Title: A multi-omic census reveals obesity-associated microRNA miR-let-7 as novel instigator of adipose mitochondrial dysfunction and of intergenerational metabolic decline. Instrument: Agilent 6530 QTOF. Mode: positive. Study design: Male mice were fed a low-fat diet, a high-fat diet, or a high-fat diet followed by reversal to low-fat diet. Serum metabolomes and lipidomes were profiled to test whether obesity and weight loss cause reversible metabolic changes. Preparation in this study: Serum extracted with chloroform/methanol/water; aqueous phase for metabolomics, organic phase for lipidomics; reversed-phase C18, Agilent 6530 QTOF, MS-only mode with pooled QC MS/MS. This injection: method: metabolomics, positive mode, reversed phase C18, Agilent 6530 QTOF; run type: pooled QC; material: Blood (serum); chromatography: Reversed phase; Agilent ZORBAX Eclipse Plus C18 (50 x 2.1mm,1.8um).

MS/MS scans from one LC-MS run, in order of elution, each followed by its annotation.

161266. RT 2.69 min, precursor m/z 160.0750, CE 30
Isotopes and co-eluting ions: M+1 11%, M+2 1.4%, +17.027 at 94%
strong (>30%): 77.038 [C6H5+ loss of C4H5NO] 115.054 [C9H7+ loss of CH3NO] 117.058 [C8H7N+•]
medium (5-30%): 65.038 [C5H5+ loss of C5H5NO] 79.055 [C6H7+ loss of C4H3NO] 89.039 [C7H5+ loss of C3H5NO] 90.047 [C7H6+•] 103.054 [C8H7+ loss of C2H3NO] 105.068 116.057 130.064 131.068 133.055 143.072
ID: Likely formula C10H9NO ([M+H]+, ion C10H10NO+).
Structure candidates for C10H9NO [M+H]+, most likely first: 16% 4-pyrrol-1-ylphenol, Oc1ccc(-n2cccc2)cc1; 4% 1H-1-benzazepin-8-ol, Oc1ccc2c(c1)NC=CC=C2; 80% something else

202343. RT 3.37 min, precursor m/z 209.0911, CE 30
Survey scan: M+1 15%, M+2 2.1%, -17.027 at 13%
strong (>30%): 74.024 [C2H4NO2+] 91.055 [C7H7+] 94.065 [C6H8N+ from *c1ccccc1N] 118.064 120.044 [C7H6NO+ from *C(=O)c1ccccc1N] 132.044 [C8H6NO+ loss of C2H7NO2] 146.060 [C9H8NO+ loss of CH5NO2]
medium (5-30%): 65.042 77.039 [C6H5+ phenyl] 92.051 104.050 [C7H6N+] 119.073 128.049 [C9H6N+ loss of CH7NO3] 147.061
ID: [M+H]+, C10H12N2O3, c1cccc(N)c1C(=O)CC(N)C(=O)O, Kynurenine [level 2]

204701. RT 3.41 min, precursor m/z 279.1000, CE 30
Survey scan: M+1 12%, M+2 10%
strong (>30%): 56.050 [C3H6N+] 61.011 [C2H5S+] 84.045 [C4H6NO+]
medium (5-30%): 85.047 87.027 [C4H7S+] 102.052 104.053 [C4H10NS+] 122.057 133.031 168.064
weak (<5%): 57.055
ID: [M+H]+ of C10H18N2O5S. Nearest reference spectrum gamma-Glutamylmethionine, CSCCC(N=C(O)CCC(N)C(=O)O)C(=O)O; the fit is partial, so an isomer is as likely. Belongs to Organic acids and derivatives > Carboxylic acids and derivatives.

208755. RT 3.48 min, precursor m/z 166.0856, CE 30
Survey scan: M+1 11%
strong (>30%): 77.039 [C6H5+ phenyl] 103.055 [C8H7+ loss of CH5NO2] 120.081 [C8H10N+ phenylalanine immonium]
medium (5-30%): 79.055 [C6H7+ from *c1ccccc1] 91.055 [C7H7+ benzyl/tropylium] 93.070 [C7H9+ from *Cc1ccccc1] 104.058 121.084
ID: Putatively Phenylalanine (C9H11NO2, [M+H]+): C(N)(Cc1ccccc1)C(=O)O

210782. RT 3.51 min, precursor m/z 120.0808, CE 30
strong (>30%): 67.030 77.039 [C6H5+ loss of C2H5N]
medium (5-30%): 51.024 [C4H3+ loss of C4H7N] 52.019 65.039 [C5H5+ loss of C3H5N] 78.042 91.054 [C7H7+ loss of CH3N] 94.040 103.054 [C8H7+ loss of NH3]
ID: The ion is C8H10N+.

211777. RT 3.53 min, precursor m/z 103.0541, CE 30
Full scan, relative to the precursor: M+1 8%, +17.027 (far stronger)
strong (>30%): 51.023 [C4H3+ loss of C4H4] 77.039 [C6H5+ loss of C2H2]
medium (5-30%): 50.015 78.042
weak (<5%): 52.028
ID: The ion is C8H7+.

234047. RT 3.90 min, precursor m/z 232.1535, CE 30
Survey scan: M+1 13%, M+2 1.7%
strong (>30%): 85.029 [C4H5O2+]
medium (5-30%): 43.055 [C3H7+] 57.034 [C3H5O+] 60.081 [C3H10N+] 86.032
ID: CAR 4:0, C11H21NO4, [M+H]+ (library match). Belongs to acylcarnitine.

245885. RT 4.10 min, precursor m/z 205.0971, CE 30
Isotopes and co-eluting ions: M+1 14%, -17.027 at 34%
strong (>30%): 118.064 [C8H8N+ from *c1c[nH]c2ccccc12]
medium (5-30%): 91.054 [C7H7+] 115.054 [C9H7+ loss of C2H6N2O2] 117.061 119.068 130.065 [C9H8N+ indolylmethyl (quinolinium)] 132.081 [C9H10N+ from *Cc1c[nH]c2ccccc12] 142.065 [C10H8N+ loss of CH5NO2] 143.072 144.080 146.060 [C9H8NO+ loss of C2H5NO]
weak (<5%): 116.057 118.153
ID: [M+H]+, C11H12N2O2, c1[nH]c2ccccc2c1CC(N)C(=O)O, Tryptophan [level 2]

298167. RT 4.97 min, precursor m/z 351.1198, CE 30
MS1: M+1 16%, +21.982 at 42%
strong (>30%): 45.034 [C2H5O+] 77.039 [C6H5+] 91.055 [C7H7+] 93.070 [C7H9+] 121.065 [C8H9O+] 124.999 [C2H6O4P+]
medium (5-30%): 78.041 89.059 94.072 98.985 [H4O4P+] 103.053 116.069 119.086 [C9H11+] 122.066
ID: Likely formula C14H23O8P ([M+H]+, ion C14H24O8P+). Likely class: Phenol ethers.
Structure candidates for C14H23O8P [M+H]+, most likely first: 21% O=P(O)(O)OCCOCCOCCOCCOc1ccccc1 (in silico); 79% something else

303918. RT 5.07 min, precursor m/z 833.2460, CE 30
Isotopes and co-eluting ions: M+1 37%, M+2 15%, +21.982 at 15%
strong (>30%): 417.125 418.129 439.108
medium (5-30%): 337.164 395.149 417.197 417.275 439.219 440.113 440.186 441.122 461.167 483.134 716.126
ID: Not annotated.

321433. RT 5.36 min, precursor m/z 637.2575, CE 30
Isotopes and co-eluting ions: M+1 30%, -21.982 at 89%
strong (>30%): 557.291 637.258 [C32H38FN6O5S+ precursor]
medium (5-30%): 495.258 531.192 558.298 [C31H38N6O4+•] 619.247 [C32H36FN6O4S+ loss of H2O] 620.249
weak (<5%): 496.260 532.199 558.460 559.308
ID: Level 4: C32H37FN6O5S | [M+H]+.

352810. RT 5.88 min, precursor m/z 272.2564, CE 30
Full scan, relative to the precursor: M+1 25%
strong (>30%): 43.055 [C3H7+] 57.071 [C4H9+] 62.061 100.075 [C5H10NO+]
medium (5-30%): 43.020 44.051 45.034 [C2H5O+] 70.066 [C4H8N+] 71.086 [C5H11+] 87.009 88.077 [C4H10NO+] 106.086 [C4H12NO2+] 174.092 188.110
ID: Lipid: NAE 14:0 (C16H33NO2, [M+H]+).

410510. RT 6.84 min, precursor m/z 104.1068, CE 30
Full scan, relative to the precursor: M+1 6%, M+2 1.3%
strong (>30%): 44.049 [C2H6N+ loss of C3H8O] 45.034 [C2H5O+ loss of C3H9N] 58.066 [C3H8N+ dimethyliminium] 60.082 [C3H10N+ protonated trimethylamine]
medium (5-30%): 45.058 59.074
ID: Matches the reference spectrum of Choline. Formula C5H14NO, ion [M]+, structure C[N+](C)(C)CCO. (Organic nitrogen compounds / Organonitrogen compounds)

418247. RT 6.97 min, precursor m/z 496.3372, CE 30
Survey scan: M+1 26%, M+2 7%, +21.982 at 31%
strong (>30%): 184.074 [C5H15NO4P+]
medium (5-30%): 86.096 [C5H12N+] 125.001 185.076
weak (<5%): 184.183
ID: lysophosphatidylcholine; LPC 16:0; C24H50NO7P; [M+H]+.

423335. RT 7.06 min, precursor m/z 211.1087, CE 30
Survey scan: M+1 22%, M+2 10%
strong (>30%): 45.033 [C2H5O+] 98.984 [H4O4P+]
medium (5-30%): 41.043 43.018 [C2H3O+] 54.033 55.055 [C4H7+] 57.073 67.057 77.037 80.973 [H2O3P+] 94.060 105.071 119.058 119.100
ID: The ion is C8H20O4P+. Likely class: Organic phosphoric acids and derivatives.
Structure candidates for C8H19O4P [M+H]+, most likely first: 28% Di-n-butyl phosphate, CCCCOP(=O)(O)OCCCC; 11% 2-Ethylhexyl dihydrogen phosphate, CCCCC(CC)COP(=O)(O)O; 61% something else

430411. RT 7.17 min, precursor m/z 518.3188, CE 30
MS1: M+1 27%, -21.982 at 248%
strong (>30%): 104.107 [C5H14NO+] 459.247 [C21H41NaO7P+ loss of C3H9N]
medium (5-30%): 86.097 [C5H12N+] 105.112 146.981 184.072 313.273 [C19H37O3+] 460.252
weak (<5%): 314.278 461.253
ID: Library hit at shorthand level: LPC 16:0 | C24H50NO7P | [M+Na]+.

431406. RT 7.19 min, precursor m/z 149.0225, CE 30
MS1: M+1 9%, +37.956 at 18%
strong (>30%): 65.039 [C5H5+ loss of C3O3]
medium (5-30%): 66.047 93.036
ID: Tentative composition C8H5O3+.

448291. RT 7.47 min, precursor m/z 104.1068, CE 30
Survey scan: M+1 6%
strong (>30%): 44.050 [C2H6N+ loss of C3H8O] 45.034 [C2H5O+ loss of C3H9N] 45.057 58.066 [C3H8N+ dimethyliminium] 60.082 [C3H10N+ protonated trimethylamine]
medium (5-30%): 59.071 61.086
ID: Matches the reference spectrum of Choline. Formula C5H14NO, ion [M]+, structure C[N+](C)(C)CCO. Class: Organic nitrogen compounds / Organonitrogen compounds.

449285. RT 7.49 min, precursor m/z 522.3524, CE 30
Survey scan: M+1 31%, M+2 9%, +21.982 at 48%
strong (>30%): 104.106 [C5H14NO+] 184.074 [C5H15NO4P+]
medium (5-30%): 86.096 [C5H12N+] 105.107 125.004 184.151 185.076
weak (<5%): 184.885 504.342
ID: lysophosphatidylcholine; LPC 18:1; C26H52NO7P; [M+H]+.

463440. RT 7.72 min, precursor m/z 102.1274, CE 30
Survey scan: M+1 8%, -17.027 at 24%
strong (>30%): 58.066 [C3H8N+ loss of C3H8]
medium (5-30%): 44.050 [C2H6N+ loss of C4H10] 45.035 45.058 59.070 60.080 [C3H10N+ loss of C3H6]
weak (<5%): 46.066 72.080 [C4H10N+ loss of C2H6] 74.097 [C4H12N+ loss of C2H4]
ID: Likely formula C6H15N ([M+H]+, ion C6H16N+). Likely class: Organonitrogen compounds.
Structure candidates for C6H15N [M+H]+, most likely first: 35% Triethylamine, CCN(CC)CC; 65% something else

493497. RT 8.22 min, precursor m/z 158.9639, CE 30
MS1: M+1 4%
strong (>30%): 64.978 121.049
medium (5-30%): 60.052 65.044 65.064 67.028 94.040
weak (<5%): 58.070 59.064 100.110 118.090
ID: Not annotated.

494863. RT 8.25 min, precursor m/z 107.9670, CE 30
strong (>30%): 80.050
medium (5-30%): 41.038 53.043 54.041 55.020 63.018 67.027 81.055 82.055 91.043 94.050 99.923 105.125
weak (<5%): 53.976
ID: No annotation.

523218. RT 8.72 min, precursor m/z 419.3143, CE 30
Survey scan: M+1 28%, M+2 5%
strong (>30%): 57.070 [C4H9+] 71.086 [C5H11+] 149.023 [C8H5O3+]
medium (5-30%): 43.055 [C3H7+] 85.102 [C6H13+] 150.027
weak (<5%): 72.089
ID: Level 2: Bis(3,5,5-trimethylhexyl) phthalate | C26H42O4 | [M+H]+ | CC(CCOC(=O)c1ccccc1C(=O)OCCC(C)CC(C)(C)C)CC(C)(C)C No standard was run, so an isomer is possible.

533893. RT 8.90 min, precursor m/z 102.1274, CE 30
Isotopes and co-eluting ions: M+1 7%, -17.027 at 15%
strong (>30%): 58.066 [C3H8N+ loss of C3H8]
medium (5-30%): 44.050 [C2H6N+ loss of C4H10] 59.071 60.081 [C3H10N+ loss of C3H6] 72.081 [C4H10N+ loss of C2H6] 74.097 [C4H12N+ loss of C2H4]
weak (<5%): 46.065 [C2H8N+ loss of C4H8]
ID: Likely formula C6H15N ([M+H]+, ion C6H16N+). Likely class: Organonitrogen compounds.
Structure candidates for C6H15N [M+H]+, most likely first: 38% Triethylamine, CCN(CC)CC; 62% something else

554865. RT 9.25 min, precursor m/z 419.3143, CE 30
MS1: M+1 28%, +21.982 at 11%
strong (>30%): 43.055 [C3H7+] 57.071 [C4H9+] 71.086 [C5H11+] 149.023 [C8H5O3+]
medium (5-30%): 72.089 85.102 [C6H13+] 150.027
ID: Likely formula C26H42O4 ([M+H]+, ion C26H43O4+). Likely class: Benzene and substituted derivatives.
Structure candidates for C26H42O4 [M+H]+, most likely first: 30% Diisononyl phthalate, CC(C)CCCCCCOC(=O)c1ccccc1C(=O)OCCCCCCC(C)C; 8% Bis(3,5,5-trimethylhexyl) phthalate, CC(CCOC(=O)c1ccccc1C(=O)OCCC(C)CC(C)(C)C)CC(C)(C)C; 62% something else

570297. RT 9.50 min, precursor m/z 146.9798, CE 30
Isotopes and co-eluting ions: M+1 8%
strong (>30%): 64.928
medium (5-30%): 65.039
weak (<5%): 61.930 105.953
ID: Unassigned.

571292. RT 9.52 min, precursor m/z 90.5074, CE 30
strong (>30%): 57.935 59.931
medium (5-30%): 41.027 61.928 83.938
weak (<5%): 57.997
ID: Unknown.

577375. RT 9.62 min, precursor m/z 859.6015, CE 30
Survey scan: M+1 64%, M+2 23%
strong (>30%): 441.296 [C26H42NaO4+] 442.299
medium (5-30%): 443.300
ID: The ion is C52H84NaO8+.
